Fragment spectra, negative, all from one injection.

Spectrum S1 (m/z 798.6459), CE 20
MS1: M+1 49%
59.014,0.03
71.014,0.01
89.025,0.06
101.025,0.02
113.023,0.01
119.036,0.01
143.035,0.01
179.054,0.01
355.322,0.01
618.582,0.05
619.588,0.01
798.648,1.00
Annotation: Ion formula C46H88NO9-; adduct and structure open. Retention 11.8 min.
Annotated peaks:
  m/z 59.014 C2H3O2-
  m/z 71.014 C3H3O2-
  m/z 89.025 C3H5O3-
  m/z 101.025 C4H5O3-
  m/z 119.036 C4H7O4-
  m/z 143.035 C6H7O4-
  m/z 355.322 C22H43O3-
  m/z 618.582 C40H76NO3-
  m/z 798.648 C46H88NO9- (precursor)

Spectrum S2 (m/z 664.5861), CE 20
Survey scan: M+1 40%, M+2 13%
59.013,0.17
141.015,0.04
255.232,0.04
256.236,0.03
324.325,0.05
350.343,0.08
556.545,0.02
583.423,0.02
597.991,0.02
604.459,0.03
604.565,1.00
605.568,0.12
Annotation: Ion formula C41H78NO5-; adduct and structure open. Retention 11.8 min.
Annotated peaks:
  m/z 59.013 C2H3O2-
  m/z 350.343 C23H44NO-
  m/z 604.565 C39H74NO3- (loss of C2H4O2)

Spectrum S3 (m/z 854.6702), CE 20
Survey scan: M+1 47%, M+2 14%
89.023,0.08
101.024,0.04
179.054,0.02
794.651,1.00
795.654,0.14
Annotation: Ion formula C49H92NO10-; adduct and structure open. Retention 11.8 min.
Annotated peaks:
  m/z 89.023 C3H5O3-
  m/z 101.024 C4H5O3-
  m/z 794.651 C47H88NO8- (loss of C2H4O2)

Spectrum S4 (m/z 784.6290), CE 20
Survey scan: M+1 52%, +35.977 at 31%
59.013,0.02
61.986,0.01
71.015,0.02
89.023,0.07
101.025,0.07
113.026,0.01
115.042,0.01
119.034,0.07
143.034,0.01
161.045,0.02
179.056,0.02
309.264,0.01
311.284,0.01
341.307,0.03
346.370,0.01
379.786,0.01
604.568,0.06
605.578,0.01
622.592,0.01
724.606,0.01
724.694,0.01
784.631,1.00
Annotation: Ion formula C45H86NO9-; adduct and structure open. Retention 11.6 min.
Annotated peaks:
  m/z 59.013 C2H3O2-
  m/z 89.023 C3H5O3-
  m/z 101.025 C4H5O3-
  m/z 119.034 C4H7O4-
  m/z 161.045 C6H9O5-
  m/z 179.056 C6H11O6-
  m/z 341.307 C21H41O3-
  m/z 604.568 C39H74NO3-
  m/z 622.592 C43H76NO-
  m/z 724.606 C43H82NO7- (loss of C2H4O2)
  m/z 784.631 C45H86NO9- (precursor)

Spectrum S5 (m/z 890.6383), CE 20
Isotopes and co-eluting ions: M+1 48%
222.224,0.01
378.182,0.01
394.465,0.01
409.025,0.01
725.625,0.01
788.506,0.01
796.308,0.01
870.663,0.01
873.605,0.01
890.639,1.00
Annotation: Unassigned. Retention 11.7 min.

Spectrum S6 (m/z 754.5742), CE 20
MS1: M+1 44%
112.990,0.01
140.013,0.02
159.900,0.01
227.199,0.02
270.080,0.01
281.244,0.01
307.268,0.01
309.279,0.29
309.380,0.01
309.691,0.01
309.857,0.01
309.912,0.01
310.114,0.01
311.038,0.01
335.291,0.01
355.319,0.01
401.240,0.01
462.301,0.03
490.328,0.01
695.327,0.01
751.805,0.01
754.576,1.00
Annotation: Ion C43H81NO7P-, likely [M-H]- of C43H82NO7P; structure open. Retention 11.9 min.
Annotated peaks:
  m/z 309.279 C20H37O2-
  m/z 754.576 C43H81NO7P- (precursor)

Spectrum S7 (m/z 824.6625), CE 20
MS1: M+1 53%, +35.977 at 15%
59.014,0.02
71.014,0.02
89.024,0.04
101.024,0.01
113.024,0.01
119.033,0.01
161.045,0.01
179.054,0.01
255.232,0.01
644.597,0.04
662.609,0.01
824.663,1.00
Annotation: Ion C48H90NO9-, likely [M-H]- of C48H91NO9; structure open. Retention 11.8 min.
Annotated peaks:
  m/z 59.014 C2H3O2-
  m/z 71.014 C3H3O2-
  m/z 89.024 C3H5O3-
  m/z 101.024 C4H5O3-
  m/z 113.024 C5H5O3-
  m/z 161.045 C6H9O5-
  m/z 255.232 C16H31O2-
  m/z 644.597 C42H78NO3-
  m/z 662.609 C42H80NO4-
  m/z 824.663 C48H90NO9- (precursor)

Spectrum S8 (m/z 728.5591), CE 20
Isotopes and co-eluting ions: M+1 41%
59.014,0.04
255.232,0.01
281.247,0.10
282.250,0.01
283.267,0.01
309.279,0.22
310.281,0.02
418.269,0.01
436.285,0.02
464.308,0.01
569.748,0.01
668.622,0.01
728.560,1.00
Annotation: Lipid PE O-36:2 (C41H80NO7P, [M-H]-); chains and positions are not fixed. Retention 11.8 min.
Annotated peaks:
  m/z 59.014 C2H3O2-
  m/z 309.279 C20H37O2-
  m/z 728.560 C41H79NO7P- (precursor)

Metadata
Study organism: Mesocricetus auratus
Acquired on: Agilent 6545 QTOF
This injection: material: Brain; chromatography: Reversed phase; Agilent InfinityLab Poroshell 120 EC-C18 (100 x 3mm,2.7um)
Data set: Advanced Lipidomics Using UHPLC-ESI-QTOF-MS/MS Reveals Novel Lipids in Hibernating Syrian Hamsters
